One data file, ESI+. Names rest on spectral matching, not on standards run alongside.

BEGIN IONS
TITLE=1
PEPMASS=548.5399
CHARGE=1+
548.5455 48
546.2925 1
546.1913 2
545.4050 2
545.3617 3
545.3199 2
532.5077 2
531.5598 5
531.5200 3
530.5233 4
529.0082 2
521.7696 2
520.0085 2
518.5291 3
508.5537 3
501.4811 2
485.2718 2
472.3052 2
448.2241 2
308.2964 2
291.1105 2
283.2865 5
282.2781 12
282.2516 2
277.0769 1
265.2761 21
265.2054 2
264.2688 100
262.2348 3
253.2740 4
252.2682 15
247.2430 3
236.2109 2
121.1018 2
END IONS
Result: Fragment formulas: 264.2688 C18H34N+, 252.2682 C17H34N+. Ion formula C36H70NO2+; adduct and structure open. Retention 786 s.

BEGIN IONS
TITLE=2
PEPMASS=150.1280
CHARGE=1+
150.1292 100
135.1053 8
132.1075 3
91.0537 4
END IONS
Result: Ion formula C10H16N+; adduct and structure open. Retention 792 s.

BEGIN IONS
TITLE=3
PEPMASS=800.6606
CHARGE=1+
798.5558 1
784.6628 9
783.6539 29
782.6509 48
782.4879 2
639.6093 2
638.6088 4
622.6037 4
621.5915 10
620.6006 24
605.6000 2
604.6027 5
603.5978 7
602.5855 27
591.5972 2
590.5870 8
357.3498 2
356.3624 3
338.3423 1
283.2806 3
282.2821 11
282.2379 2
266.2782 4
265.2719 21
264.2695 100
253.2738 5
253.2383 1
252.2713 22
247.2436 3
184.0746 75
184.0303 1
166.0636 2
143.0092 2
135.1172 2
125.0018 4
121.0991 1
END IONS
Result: [M+H]+ of C46H89NO9. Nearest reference: HexCer 40:1;O3; the fit is partial. Only the total of carbons and double bonds is known. Retention 796 s.

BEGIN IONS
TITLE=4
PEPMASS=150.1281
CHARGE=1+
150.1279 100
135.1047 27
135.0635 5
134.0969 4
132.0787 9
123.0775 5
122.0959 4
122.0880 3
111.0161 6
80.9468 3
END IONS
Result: Fragment formulas: 134.0969 C9H12N+, 122.0959 C8H12N+. Ion formula C10H16N+; adduct and structure open. Retention 820 s.

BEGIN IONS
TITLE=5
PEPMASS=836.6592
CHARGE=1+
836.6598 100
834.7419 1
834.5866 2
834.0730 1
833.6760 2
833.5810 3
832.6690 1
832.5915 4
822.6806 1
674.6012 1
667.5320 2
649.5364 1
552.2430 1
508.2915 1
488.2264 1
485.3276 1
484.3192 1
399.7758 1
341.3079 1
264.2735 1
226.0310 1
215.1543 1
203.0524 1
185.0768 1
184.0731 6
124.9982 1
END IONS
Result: Peaks explained: 649.5364 C40H74O4P+, 484.3192 C26H47NO5P+, 341.3079 C21H41O3+, 184.0731 C5H15NO4P+. Level 4: C49H91NO7P+. Retention 831 s.

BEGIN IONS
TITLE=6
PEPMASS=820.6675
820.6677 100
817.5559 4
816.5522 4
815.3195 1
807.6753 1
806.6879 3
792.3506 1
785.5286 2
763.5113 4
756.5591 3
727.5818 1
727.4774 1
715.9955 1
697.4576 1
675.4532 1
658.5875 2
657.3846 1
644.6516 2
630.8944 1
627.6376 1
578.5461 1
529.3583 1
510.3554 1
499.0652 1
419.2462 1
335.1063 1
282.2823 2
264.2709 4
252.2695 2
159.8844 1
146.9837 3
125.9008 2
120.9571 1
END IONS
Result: No confident match or formula. Retention 857 s.

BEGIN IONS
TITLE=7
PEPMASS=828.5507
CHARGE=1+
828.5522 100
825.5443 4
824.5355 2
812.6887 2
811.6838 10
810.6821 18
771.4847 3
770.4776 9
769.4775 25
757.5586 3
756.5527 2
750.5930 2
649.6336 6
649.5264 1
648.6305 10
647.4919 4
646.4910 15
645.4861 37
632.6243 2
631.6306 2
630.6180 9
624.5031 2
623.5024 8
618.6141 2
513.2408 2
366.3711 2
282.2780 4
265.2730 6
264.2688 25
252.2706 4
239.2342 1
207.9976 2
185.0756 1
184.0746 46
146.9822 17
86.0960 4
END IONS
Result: Ion formula C46H80NNaO8P+; adduct and structure open. Retention 878 s.

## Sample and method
Organism or sample type: Mus musculus
Mass spectrometer: maXis
Preparation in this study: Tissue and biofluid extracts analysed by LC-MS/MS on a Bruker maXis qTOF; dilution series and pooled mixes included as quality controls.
Sample: treatment: poly I:C, no Streptococcus; material: brain
Study: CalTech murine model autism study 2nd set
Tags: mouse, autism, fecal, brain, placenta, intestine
